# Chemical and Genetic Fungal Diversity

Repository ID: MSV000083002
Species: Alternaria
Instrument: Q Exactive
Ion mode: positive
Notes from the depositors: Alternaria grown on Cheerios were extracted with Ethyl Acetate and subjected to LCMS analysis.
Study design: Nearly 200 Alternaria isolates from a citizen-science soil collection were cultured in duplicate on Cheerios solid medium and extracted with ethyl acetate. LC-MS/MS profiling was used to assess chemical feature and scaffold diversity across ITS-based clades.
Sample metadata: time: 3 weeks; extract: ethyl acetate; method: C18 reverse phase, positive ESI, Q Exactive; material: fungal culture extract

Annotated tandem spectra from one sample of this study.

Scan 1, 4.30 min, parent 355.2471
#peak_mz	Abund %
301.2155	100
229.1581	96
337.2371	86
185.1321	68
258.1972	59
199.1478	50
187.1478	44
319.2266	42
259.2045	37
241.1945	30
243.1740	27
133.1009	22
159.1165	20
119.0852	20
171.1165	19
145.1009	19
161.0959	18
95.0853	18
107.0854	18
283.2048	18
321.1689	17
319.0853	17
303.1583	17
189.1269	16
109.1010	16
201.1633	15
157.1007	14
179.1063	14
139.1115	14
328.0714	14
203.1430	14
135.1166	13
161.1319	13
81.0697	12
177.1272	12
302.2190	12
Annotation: Likely formula C20H34O5 ([M+H]+, ion C20H35O5+).
Peak assignments: 81.0697 C6H9+ | 95.0853 C7H11+ | 107.0854 C8H11+ | 109.1010 C8H13+ | 119.0852 C9H11+ | 133.1009 C10H13+ | 135.1166 C10H15+ | 139.1115 C9H15O+ | 145.1009 C11H13+ | 157.1007 C12H13+ (C8H22O5 lost) | 159.1165 C12H15+ (C8H20O5 lost) | 161.0959 C11H13O+ (C9H22O4 lost) | 161.1319 C12H17+ (C8H18O5 lost) | 171.1165 C13H15+ (C7H20O5 lost) | 177.1272 C12H17O+ (C8H18O4 lost) | 179.1063 C11H15O2+ (C9H20O3 lost) | 185.1321 C14H17+ (C6H18O5 lost) | 187.1478 C14H19+ (C6H16O5 lost) | 189.1269 C13H17O+ (C7H18O4 lost) | 241.1945 C18H25+ (C2H10O5 lost) | 243.1740 C17H23O+ (C3H12O4 lost) | 258.1972 C18H26O+• | 259.2045 C18H27O+ (C2H8O4 lost) | 283.2048 C20H27O+ (H8O4 lost) | 301.2155 C20H29O2+ (3 H2O lost) | 319.2266 C20H31O3+ (2 H2O lost) | 337.2371 C20H33O4+ (H2O lost)

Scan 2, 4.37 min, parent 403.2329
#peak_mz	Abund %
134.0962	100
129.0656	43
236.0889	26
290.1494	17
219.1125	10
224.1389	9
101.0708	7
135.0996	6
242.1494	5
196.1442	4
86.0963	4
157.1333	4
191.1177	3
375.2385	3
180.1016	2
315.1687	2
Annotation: Likely formula C21H30N4O4 ([M+H]+, ion C21H31N4O4+). Likely class: Carboxylic acids and derivatives.
Peak assignments: 101.0708 C4H9N2O+ | 129.0656 C5H9N2O2+ | 134.0962 C9H12N+ | 196.1442 C10H18N3O+ | 219.1125 C12H15N2O2+ (C9H16N2O2 lost) | 224.1389 C11H18N3O2+ (C10H13NO2 lost) | 242.1494 C11H20N3O3+ (C10H11NO lost) | 290.1494 C15H20N3O3+ (C6H11NO lost)

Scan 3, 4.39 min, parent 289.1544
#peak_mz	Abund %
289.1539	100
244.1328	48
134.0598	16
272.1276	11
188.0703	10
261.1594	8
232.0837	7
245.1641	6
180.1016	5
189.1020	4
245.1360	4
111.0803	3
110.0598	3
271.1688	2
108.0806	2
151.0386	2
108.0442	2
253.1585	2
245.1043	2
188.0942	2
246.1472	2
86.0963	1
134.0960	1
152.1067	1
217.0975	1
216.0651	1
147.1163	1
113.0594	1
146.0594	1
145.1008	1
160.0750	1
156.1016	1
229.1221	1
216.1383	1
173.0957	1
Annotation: Likely formula C16H20N2O3 ([M+H]+, ion C16H21N2O3+).
Peak assignments: 108.0442 C6H6NO+ (C10H15NO2 lost) | 108.0806 C7H10N+ (C9H11NO3 lost) | 110.0598 C6H8NO+ (C10H13NO2 lost) | 111.0803 C7H11O+ (C9H10N2O2 lost) | 134.0598 C8H8NO+ (C8H13NO2 lost) | 151.0386 C8H7O3+ (C8H14N2 lost) | 180.1016 C10H14NO2+ (C6H7NO lost) | 188.0703 C11H10NO2+ (C5H11NO lost) | 189.1020 C11H13N2O+ (C5H8O2 lost) | 232.0837 C12H12N2O3+• | 244.1328 C15H18NO2+ (CH3NO lost) | 245.1641 C15H21N2O+ (CO2 lost) | 261.1594 C15H21N2O2+ (CO lost) | 272.1276 C16H18NO3+ (NH3 lost) | 289.1539 C16H21N2O3+ (precursor)

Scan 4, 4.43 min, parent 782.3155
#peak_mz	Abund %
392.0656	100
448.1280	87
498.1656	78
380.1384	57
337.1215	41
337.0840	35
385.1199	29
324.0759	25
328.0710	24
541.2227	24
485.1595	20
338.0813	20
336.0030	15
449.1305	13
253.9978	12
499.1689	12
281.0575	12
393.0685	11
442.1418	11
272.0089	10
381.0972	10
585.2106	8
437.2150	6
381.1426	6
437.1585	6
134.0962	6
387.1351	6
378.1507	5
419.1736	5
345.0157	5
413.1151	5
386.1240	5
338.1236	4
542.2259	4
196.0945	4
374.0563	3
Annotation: Unassigned.

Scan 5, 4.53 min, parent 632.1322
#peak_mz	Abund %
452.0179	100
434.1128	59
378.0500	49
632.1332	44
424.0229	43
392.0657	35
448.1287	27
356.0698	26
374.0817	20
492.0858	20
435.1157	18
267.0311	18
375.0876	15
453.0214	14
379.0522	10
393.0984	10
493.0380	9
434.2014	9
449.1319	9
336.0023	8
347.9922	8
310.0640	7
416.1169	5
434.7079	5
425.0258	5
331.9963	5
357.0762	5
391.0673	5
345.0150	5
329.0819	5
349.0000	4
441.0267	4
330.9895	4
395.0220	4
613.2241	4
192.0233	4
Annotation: Ion C20H31N3O18P+; neutral C20H30N3O18P, RDBE 8; structure open.
Peak assignments: 310.0640 C5H17N3O10P+ | 329.0819 C9H17N2O11+ | 356.0698 C6H19N3O12P+ | 357.0762 C10H17N2O12+ | 374.0817 C13H16N3O10+ | 375.0876 C10H19N2O13+ | 378.0500 C9H16NO15+ | 391.0673 C17H16N2O7P+ | 392.0657 C10H18NO15+ | 393.0984 C10H21N2O14+ | 424.0229 C8H15N3O15P+ | 434.1128 C13H24NO15+ (C7H7N2O3P lost) | 448.1287 C14H26NO15+ (C6H5N2O3P lost) | 452.0179 C9H15N3O16P+ (C11H16O2 lost) | 492.0858 C13H23N3O15P+ (C7H8O3 lost) | 493.0380 C17H18O15P+ (C3H13N3O3 lost) | 632.1332 C20H31N3O18P+ (precursor)

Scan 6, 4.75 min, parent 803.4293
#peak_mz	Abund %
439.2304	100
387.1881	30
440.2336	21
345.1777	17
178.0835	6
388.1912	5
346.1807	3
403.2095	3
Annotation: Unknown.

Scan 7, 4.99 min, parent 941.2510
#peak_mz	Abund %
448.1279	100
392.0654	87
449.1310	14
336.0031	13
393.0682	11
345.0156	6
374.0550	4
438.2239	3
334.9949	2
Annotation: No annotation.

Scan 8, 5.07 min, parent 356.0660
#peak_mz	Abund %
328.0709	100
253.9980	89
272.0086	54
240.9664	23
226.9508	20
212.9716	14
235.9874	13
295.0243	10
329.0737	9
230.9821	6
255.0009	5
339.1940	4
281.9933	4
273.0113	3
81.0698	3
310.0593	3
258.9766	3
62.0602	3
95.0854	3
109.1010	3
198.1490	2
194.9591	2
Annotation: No confident match or formula.

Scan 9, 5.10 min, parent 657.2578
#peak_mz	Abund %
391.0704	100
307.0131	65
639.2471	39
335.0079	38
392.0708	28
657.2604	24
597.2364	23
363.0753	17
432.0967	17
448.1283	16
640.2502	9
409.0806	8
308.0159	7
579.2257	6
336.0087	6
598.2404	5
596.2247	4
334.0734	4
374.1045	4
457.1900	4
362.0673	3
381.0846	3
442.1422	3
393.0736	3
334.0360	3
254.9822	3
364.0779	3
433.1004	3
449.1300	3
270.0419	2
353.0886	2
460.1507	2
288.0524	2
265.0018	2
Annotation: C30H35F2N8O7+ fits the precursor and fragments; [M+H]+ of C30H34F2N8O7. Structure not assigned.
Peak assignments: 596.2247 C28H31FN7O7+ (C2H4FN lost) | 597.2364 C28H31F2N8O5+ (C2H4O2 lost) | 639.2471 C30H33F2N8O6+ (H2O lost) | 657.2604 C30H35F2N8O7+ (precursor)

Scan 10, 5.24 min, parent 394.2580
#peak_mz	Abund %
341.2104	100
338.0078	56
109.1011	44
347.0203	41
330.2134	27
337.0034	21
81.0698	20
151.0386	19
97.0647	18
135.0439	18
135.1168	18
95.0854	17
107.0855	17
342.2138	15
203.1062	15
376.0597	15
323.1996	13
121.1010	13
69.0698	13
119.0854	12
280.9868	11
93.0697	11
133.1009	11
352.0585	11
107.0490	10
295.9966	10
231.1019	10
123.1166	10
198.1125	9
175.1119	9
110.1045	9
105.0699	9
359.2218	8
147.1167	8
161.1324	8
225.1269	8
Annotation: Likely formula C22H32O5 ([M+NH4]+, ion C22H36NO5+).
Peak assignments: 69.0698 C5H9+ | 81.0698 C6H9+ | 93.0697 C7H9+ | 95.0854 C7H11+ | 97.0647 C6H9O+ | 105.0699 C8H9+ | 107.0490 C7H7O+ | 107.0855 C8H11+ | 109.1011 C8H13+ | 119.0854 C9H11+ | 121.1010 C9H13+ | 123.1166 C9H15+ | 133.1009 C10H13+ | 135.0439 C8H7O2+ | 135.1168 C10H15+ | 147.1167 C11H15+ | 151.0386 C8H7O3+ | 161.1324 C12H17+ | 175.1119 C12H15O+ | 198.1125 C10H16NO3+ (C12H20O2 lost) | 203.1062 C13H15O2+ (C9H21NO3 lost) | 323.1996 C22H27O2+ (H9NO3 lost) | 341.2104 C22H29O3+ (2 H2O + NH3 lost) | 359.2218 C22H31O4+ (H2O + NH3 lost)

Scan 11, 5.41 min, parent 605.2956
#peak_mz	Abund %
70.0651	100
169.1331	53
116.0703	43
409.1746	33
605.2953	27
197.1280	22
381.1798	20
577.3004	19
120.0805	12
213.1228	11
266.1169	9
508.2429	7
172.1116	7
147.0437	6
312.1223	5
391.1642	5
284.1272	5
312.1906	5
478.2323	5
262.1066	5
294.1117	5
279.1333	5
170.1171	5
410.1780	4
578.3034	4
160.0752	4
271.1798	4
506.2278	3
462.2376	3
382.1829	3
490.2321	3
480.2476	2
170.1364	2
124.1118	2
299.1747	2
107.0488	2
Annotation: Likely formula C33H40N4O7 ([M+H]+, ion C33H41N4O7+). Likely class: Peptidomimetics.
Peak assignments: 70.0651 C4H8N+ | 116.0703 C5H10NO2+ | 120.0805 C8H10N+ | 147.0437 C9H7O2+ | 169.1331 C9H17N2O+ | 170.1171 C9H16NO2+ | 172.1116 C12H14N+ | 197.1280 C10H17N2O2+ | 213.1228 C10H17N2O3+ | 262.1066 C14H16NO4+ | 266.1169 C17H16NO2+ | 279.1333 C14H19N2O4+ | 284.1272 C17H18NO3+ | 294.1117 C18H16NO3+ | 312.1223 C18H18NO4+ | 312.1906 C15H26N3O4+ | 381.1798 C22H25N2O4+ | 391.1642 C23H23N2O4+ | 409.1746 C23H25N2O5+ (C10H16N2O2 lost) | 478.2323 C27H32N3O5+ (C6H9NO2 lost) | 508.2429 C28H34N3O6+ (C5H7NO lost) | 577.3004 C32H41N4O6+ (CO lost) | 605.2953 C33H41N4O7+ (precursor)

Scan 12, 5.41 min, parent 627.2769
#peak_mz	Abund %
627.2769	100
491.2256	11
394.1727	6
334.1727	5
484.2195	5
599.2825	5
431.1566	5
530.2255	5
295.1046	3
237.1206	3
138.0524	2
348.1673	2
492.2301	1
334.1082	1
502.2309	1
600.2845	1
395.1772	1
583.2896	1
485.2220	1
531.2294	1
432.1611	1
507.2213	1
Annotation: Likely formula C33H40N4O7 ([M+Na]+, ion C33H40N4NaO7+). Likely class: Peptidomimetics. Another ion of the same compound would help confirm this.
Peak assignments: 138.0524 C5H9NNaO2+ | 237.1206 C10H18N2NaO3+ | 295.1046 C15H16N2NaO3+ | 334.1082 C21H15N2NaO+• | 334.1727 C15H25N3NaO4+ | 348.1673 C19H23N3NaO2+ | 394.1727 C20H25N3NaO4+ | 484.2195 C27H31N3NaO4+ (C6H9NO3 lost) | 491.2256 C25H32N4NaO5+ (C8H8O2 lost) | 502.2309 C27H33N3NaO5+ (C6H7NO2 lost) | 530.2255 C28H33N3NaO6+ (C5H7NO lost) | 583.2896 C32H40N4NaO5+ (CO2 lost) | 599.2825 C32H40N4NaO6+ (CO lost) | 627.2769 C33H40N4NaO7+ (precursor)

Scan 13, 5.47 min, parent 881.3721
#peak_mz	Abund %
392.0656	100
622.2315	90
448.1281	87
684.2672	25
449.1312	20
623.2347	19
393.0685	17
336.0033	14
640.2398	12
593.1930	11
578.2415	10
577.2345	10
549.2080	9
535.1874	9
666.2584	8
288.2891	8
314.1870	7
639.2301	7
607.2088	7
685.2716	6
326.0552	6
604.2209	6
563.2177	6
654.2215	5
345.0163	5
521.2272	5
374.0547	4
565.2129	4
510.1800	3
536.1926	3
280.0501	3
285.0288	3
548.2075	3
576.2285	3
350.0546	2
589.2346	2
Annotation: No annotation.

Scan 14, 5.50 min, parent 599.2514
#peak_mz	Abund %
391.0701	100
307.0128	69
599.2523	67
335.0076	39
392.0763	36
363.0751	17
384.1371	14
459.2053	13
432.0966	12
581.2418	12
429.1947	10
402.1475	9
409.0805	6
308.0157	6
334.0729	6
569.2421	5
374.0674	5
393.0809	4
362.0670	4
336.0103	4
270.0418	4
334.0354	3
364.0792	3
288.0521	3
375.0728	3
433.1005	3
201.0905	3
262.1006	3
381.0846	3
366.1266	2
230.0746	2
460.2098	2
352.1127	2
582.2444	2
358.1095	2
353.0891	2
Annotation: Precursor ion composition C28H33F2N8O5+; no structure assigned.
Peak assignments: 362.0670 C18H9FN5O3+ | 391.0701 C14H9F2N8O4+ | 432.0966 C18H14F2N6O5+• | 569.2421 C27H31F2N8O4+ (CH2O lost) | 581.2418 C28H31F2N8O4+ (H2O lost) | 599.2523 C28H33F2N8O5+ (precursor)

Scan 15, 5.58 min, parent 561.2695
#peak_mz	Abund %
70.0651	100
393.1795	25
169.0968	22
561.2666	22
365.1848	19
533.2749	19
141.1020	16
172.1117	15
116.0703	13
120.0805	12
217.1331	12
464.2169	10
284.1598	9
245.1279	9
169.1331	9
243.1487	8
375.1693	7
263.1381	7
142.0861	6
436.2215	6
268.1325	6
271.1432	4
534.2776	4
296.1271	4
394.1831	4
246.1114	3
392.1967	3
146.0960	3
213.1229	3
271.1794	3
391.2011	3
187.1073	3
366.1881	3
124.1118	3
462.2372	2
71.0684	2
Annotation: Likely formula C31H36N4O6 ([M+H]+, ion C31H37N4O6+). Likely class: Peptidomimetics.
Chance of each structure for C31H36N4O6 [M+H]+: CC1NC(=O)C2CCCN2C(=O)C(Cc2ccccc2)NC(=O)C(Cc2ccccc2)OC(=O)C2CCCN2C1=O (in silico): 0.18 | none of these: 0.82
Peak assignments: 70.0651 C4H8N+ | 116.0703 C5H10NO2+ | 120.0805 C8H10N+ | 141.1020 C7H13N2O+ | 142.0861 C7H12NO2+ | 169.0968 C8H13N2O2+ | 169.1331 C9H17N2O+ | 172.1117 C12H14N+ | 217.1331 C13H17N2O+ | 243.1487 C15H19N2O+ | 245.1279 C14H17N2O2+ | 263.1381 C14H19N2O3+ | 268.1325 C17H18NO2+ | 271.1432 C16H19N2O2+ | 284.1598 C13H22N3O4+ | 365.1848 C22H25N2O3+ (C9H12N2O3 lost) | 375.1693 C23H23N2O3+ (C8H14N2O3 lost) | 393.1795 C23H25N2O4+ (C8H12N2O2 lost) | 436.2215 C25H30N3O4+ (C6H7NO2 lost) | 464.2169 C26H30N3O5+ (C5H7NO lost) | 533.2749 C30H37N4O5+ (CO lost) | 561.2666 C31H37N4O6+ (precursor)

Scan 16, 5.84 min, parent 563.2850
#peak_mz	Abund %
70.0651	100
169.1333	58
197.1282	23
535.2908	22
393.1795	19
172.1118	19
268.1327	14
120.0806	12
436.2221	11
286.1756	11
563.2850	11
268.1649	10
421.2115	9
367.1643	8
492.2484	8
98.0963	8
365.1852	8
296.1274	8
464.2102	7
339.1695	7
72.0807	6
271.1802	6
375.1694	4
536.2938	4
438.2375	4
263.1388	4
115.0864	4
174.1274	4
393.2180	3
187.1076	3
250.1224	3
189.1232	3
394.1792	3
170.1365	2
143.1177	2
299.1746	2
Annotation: Likely formula C31H38N4O6 ([M+H]+, ion C31H39N4O6+). Likely class: Peptidomimetics.
Chance of each structure for C31H38N4O6 [M+H]+: CC1NC(=O)C(C(C)C)NC(=O)C2CCCN2C(=O)C(Cc2ccccc2)NC(=O)C(Cc2ccccc2)OC1=O (in silico): 0.19 | none of these: 0.81
Peak assignments: 70.0651 C4H8N+ | 72.0807 C4H10N+ | 98.0963 C6H12N+ | 120.0806 C8H10N+ | 169.1333 C9H17N2O+ | 172.1118 C12H14N+ | 197.1282 C10H17N2O2+ | 268.1327 C17H18NO2+ | 268.1649 C13H22N3O3+ | 271.1802 C17H23N2O+ | 286.1756 C13H24N3O4+ | 296.1274 C18H18NO3+ | 339.1695 C20H23N2O3+ | 365.1852 C22H25N2O3+ (C9H14N2O3 lost) | 367.1643 C21H23N2O4+ (C10H16N2O2 lost) | 375.1694 C23H23N2O3+ (C8H16N2O3 lost) | 393.1795 C23H25N2O4+ (C8H14N2O2 lost) | 421.2115 C25H29N2O4+ (C6H10N2O2 lost) | 436.2221 C25H30N3O4+ (C6H9NO2 lost) | 492.2484 C28H34N3O5+ (C3H5NO lost) | 535.2908 C30H39N4O5+ (CO lost) | 563.2850 C31H39N4O6+ (precursor)

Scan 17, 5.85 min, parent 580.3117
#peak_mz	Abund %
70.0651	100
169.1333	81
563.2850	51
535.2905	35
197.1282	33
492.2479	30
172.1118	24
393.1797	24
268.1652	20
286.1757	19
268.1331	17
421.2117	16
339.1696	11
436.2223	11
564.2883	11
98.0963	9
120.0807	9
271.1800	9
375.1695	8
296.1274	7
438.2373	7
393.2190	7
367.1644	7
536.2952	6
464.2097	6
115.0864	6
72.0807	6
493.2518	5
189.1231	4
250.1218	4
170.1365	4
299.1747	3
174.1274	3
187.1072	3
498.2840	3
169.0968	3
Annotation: Likely formula C31H38N4O6 ([M+NH4]+, ion C31H42N5O6+). Likely class: Peptidomimetics.
Chance of each structure for C31H38N4O6 [M+NH4]+: CC1NC(=O)C(C(C)C)NC(=O)C2CCCN2C(=O)C(Cc2ccccc2)NC(=O)C(Cc2ccccc2)OC1=O (in silico): 0.18 | none of these: 0.82
Peak assignments: 70.0651 C4H8N+ | 72.0807 C4H10N+ | 98.0963 C6H12N+ | 115.0864 C5H11N2O+ | 120.0807 C8H10N+ | 169.1333 C9H17N2O+ | 172.1118 C12H14N+ | 189.1231 C8H17N2O3+ | 197.1282 C10H17N2O2+ | 268.1331 C17H18NO2+ | 268.1652 C13H22N3O3+ | 271.1800 C17H23N2O+ | 286.1757 C13H24N3O4+ | 296.1274 C18H18NO3+ | 339.1696 C20H23N2O3+ | 367.1644 C21H23N2O4+ | 375.1695 C23H23N2O3+ | 393.1797 C23H25N2O4+ (C8H17N3O2 lost) | 421.2117 C25H29N2O4+ (C6H13N3O2 lost) | 436.2223 C25H30N3O4+ (C6H12N2O2 lost) | 438.2373 C25H32N3O4+ (C6H10N2O2 lost) | 492.2479 C28H34N3O5+ (C3H8N2O lost) | 535.2905 C30H39N4O5+ (CH3NO lost) | 563.2850 C31H39N4O6+ (NH3 lost)

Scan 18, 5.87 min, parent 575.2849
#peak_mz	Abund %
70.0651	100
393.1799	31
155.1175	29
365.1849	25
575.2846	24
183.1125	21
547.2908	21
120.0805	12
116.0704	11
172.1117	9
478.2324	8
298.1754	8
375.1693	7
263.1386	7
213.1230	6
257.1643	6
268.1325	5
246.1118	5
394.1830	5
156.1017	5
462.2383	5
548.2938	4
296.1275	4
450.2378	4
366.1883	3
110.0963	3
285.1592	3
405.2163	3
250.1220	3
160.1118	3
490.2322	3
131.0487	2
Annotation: Likely formula C32H38N4O6 ([M+H]+, ion C32H39N4O6+). Likely class: Peptidomimetics.
Peak assignments: 70.0651 C4H8N+ | 116.0704 C5H10NO2+ | 120.0805 C8H10N+ | 155.1175 C8H15N2O+ | 156.1017 C8H14NO2+ | 172.1117 C12H14N+ | 183.1125 C9H15N2O2+ | 213.1230 C10H17N2O3+ | 246.1118 C14H16NO3+ | 257.1643 C16H21N2O+ | 263.1386 C14H19N2O3+ | 268.1325 C17H18NO2+ | 296.1275 C18H18NO3+ | 298.1754 C14H24N3O4+ | 365.1849 C22H25N2O3+ | 375.1693 C23H23N2O3+ | 393.1799 C23H25N2O4+ (C9H14N2O2 lost) | 450.2378 C26H32N3O4+ (C6H7NO2 lost) | 462.2383 C27H32N3O4+ (C5H7NO2 lost) | 478.2324 C27H32N3O5+ (C5H7NO lost) | 547.2908 C31H39N4O5+ (CO lost) | 575.2846 C32H39N4O6+ (precursor)
